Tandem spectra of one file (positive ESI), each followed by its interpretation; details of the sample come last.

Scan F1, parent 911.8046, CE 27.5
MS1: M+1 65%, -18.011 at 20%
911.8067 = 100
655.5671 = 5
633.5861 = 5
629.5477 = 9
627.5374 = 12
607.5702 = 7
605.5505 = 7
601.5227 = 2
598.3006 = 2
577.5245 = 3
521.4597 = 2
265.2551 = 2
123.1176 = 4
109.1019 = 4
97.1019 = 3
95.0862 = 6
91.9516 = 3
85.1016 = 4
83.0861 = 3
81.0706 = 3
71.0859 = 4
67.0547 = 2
Ion formula probably C57H108NaO6+. tR 1307 s.
Fragment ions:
- m/z 67.0547 C5H7+
- m/z 71.0859 C5H11+
- m/z 81.0706 C6H9+
- m/z 83.0861 C6H11+
- m/z 85.1016 C6H13+
- m/z 95.0862 C7H11+
- m/z 97.1019 C7H13+
- m/z 109.1019 C8H13+
- m/z 123.1176 C9H15+
- m/z 265.2551 C18H33O+
- m/z 521.4597 C33H61O4+
- m/z 577.5245 C37H69O4+
- m/z 607.5702 C39H75O4+
- m/z 627.5374 C39H72NaO4+
- m/z 629.5477 C39H74NaO4+
- m/z 655.5671 C41H76NaO4+
- m/z 911.8067 C57H108NaO6+ (precursor)

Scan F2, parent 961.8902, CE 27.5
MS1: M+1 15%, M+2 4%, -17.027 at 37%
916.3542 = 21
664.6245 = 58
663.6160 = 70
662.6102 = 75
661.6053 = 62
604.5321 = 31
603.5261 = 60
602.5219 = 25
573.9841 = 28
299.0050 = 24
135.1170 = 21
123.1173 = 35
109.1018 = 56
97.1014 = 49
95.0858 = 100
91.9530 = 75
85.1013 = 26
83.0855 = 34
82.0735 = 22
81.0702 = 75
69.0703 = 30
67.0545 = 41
Composition C60H117N2O6+; not identified further. This ion alone may not settle the call. (p = 0.94). tR 1308 s.
Fragment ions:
- m/z 67.0545 C5H7+
- m/z 69.0703 C5H9+
- m/z 81.0702 C6H9+
- m/z 83.0855 C6H11+
- m/z 85.1013 C6H13+
- m/z 95.0858 C7H11+
- m/z 97.1014 C7H13+
- m/z 109.1018 C8H13+
- m/z 123.1173 C9H15+
- m/z 135.1170 C10H15+
- m/z 603.5261 C38H69NO4+•
- m/z 604.5321 C38H70NO4+
- m/z 661.6053 C42H79NO4+•
- m/z 662.6102 C42H80NO4+
- m/z 664.6245 C42H82NO4+

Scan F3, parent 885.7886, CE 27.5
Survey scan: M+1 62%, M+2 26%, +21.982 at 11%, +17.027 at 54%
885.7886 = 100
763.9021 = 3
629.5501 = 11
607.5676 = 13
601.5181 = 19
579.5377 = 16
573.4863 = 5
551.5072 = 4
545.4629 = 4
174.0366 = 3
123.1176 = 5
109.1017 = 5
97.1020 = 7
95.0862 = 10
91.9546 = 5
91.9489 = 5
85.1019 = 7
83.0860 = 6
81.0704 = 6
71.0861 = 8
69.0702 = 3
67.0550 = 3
Ion formula probably C55H106NaO6+. tR 1305 s.
Fragment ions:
- m/z 67.0550 C5H7+
- m/z 69.0702 C5H9+
- m/z 71.0861 C5H11+
- m/z 81.0704 C6H9+
- m/z 83.0860 C6H11+
- m/z 85.1019 C6H13+
- m/z 95.0862 C7H11+
- m/z 97.1020 C7H13+
- m/z 109.1017 C8H13+
- m/z 123.1176 C9H15+
- m/z 551.5072 C35H67O4+
- m/z 573.4863 C35H66NaO4+
- m/z 601.5181 C37H70NaO4+
- m/z 629.5501 C39H74NaO4+
- m/z 885.7886 C55H106NaO6+ (precursor)

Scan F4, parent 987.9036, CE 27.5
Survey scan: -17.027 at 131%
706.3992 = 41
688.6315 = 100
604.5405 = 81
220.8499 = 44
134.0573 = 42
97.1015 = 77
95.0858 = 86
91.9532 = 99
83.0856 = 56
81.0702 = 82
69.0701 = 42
Composition C62H119N2O6+; not identified further. This ion alone may not settle the call. (p = 0.92). tR 1311 s.
Fragment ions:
- m/z 69.0701 C5H9+
- m/z 81.0702 C6H9+
- m/z 83.0856 C6H11+
- m/z 95.0858 C7H11+
- m/z 97.1015 C7H13+

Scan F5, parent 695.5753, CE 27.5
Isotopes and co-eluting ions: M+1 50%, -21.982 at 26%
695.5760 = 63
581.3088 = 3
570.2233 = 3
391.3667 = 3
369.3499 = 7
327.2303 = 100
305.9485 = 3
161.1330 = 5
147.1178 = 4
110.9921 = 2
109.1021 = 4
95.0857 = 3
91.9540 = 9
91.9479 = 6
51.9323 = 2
[M+Na]+ of CE 20:4, C47H76O2. (p = 0.92). tR 1332 s.
Fragment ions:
- m/z 147.1178 C11H15+
- m/z 161.1330 C12H17+
- m/z 327.2303 C20H32NaO2+
- m/z 695.5760 C47H76NaO2+ (precursor)

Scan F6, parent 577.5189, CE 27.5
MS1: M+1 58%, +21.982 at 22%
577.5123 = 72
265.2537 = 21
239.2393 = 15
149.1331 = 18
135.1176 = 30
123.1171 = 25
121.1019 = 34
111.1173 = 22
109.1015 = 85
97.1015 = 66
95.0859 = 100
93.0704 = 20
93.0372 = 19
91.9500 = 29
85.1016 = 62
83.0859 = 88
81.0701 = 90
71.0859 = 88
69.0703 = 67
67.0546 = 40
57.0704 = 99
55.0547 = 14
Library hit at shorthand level: DG 34:1 | C37H70O5 | [M+H-H2O]+. tR 1293 s.
Fragment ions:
- m/z 55.0547 C4H7+
- m/z 57.0704 C4H9+
- m/z 67.0546 C5H7+
- m/z 69.0703 C5H9+
- m/z 71.0859 C5H11+
- m/z 81.0701 C6H9+
- m/z 83.0859 C6H11+
- m/z 85.1016 C6H13+
- m/z 93.0704 C7H9+
- m/z 95.0859 C7H11+
- m/z 97.1015 C7H13+
- m/z 109.1015 C8H13+
- m/z 111.1173 C8H15+
- m/z 121.1019 C9H13+
- m/z 123.1171 C9H15+
- m/z 135.1176 C10H15+
- m/z 149.1331 C11H17+
- m/z 239.2393 C16H31O+
- m/z 265.2537 C18H33O+

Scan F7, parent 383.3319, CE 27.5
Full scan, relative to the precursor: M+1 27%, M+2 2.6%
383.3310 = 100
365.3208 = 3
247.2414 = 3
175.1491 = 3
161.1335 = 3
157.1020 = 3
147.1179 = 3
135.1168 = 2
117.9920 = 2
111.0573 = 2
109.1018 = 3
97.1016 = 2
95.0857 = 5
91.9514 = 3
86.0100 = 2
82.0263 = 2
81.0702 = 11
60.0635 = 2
Composition C27H43O+; not identified further. (p = 0.93). tR 1347 s.
Fragment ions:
- m/z 81.0702 C6H9+
- m/z 95.0857 C7H11+
- m/z 97.1016 C7H13+
- m/z 109.1018 C8H13+
- m/z 135.1168 C10H15+
- m/z 147.1179 C11H15+
- m/z 157.1020 C12H13+
- m/z 161.1335 C12H17+
- m/z 175.1491 C13H19+
- m/z 247.2414 C18H31+
- m/z 365.3208 C27H41+ (H2O lost)
- m/z 383.3310 C27H43O+ (precursor)

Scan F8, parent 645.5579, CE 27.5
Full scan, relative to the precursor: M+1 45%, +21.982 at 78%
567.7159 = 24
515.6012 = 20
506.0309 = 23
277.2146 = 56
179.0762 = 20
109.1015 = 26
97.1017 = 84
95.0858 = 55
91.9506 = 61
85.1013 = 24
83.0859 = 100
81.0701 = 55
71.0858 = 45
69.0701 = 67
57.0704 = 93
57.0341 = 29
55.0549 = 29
[M+Na]+ of CE 16:1, C43H74O2. This ion alone may not settle the call. (p = 0.90). tR 1297 s.
Fragment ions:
- m/z 55.0549 C4H7+
- m/z 57.0341 C3H5O+
- m/z 57.0704 C4H9+
- m/z 69.0701 C5H9+
- m/z 71.0858 C5H11+
- m/z 81.0701 C6H9+
- m/z 83.0859 C6H11+
- m/z 85.1013 C6H13+
- m/z 95.0858 C7H11+
- m/z 97.1017 C7H13+
- m/z 109.1015 C8H13+
- m/z 277.2146 C16H30NaO2+

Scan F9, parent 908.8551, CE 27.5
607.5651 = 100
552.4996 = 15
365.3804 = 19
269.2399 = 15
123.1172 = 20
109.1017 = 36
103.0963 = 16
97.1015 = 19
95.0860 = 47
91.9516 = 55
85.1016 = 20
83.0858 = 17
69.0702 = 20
Likely formula C57H110O6 ([M+NH4]+, ion C57H114NO6+). Likely class: Glycerolipids. (p = 0.95). tR 1294 s.
Fragment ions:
- m/z 69.0702 C5H9+
- m/z 83.0858 C6H11+
- m/z 85.1016 C6H13+
- m/z 95.0860 C7H11+
- m/z 97.1015 C7H13+
- m/z 109.1017 C8H13+
- m/z 123.1172 C9H15+
- m/z 365.3804 C25H49O+
- m/z 552.4996 C34H66NO4+
- m/z 607.5651 C39H75O4+

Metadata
Acquired on: Thermo Q Exactive Orbitrap
Sample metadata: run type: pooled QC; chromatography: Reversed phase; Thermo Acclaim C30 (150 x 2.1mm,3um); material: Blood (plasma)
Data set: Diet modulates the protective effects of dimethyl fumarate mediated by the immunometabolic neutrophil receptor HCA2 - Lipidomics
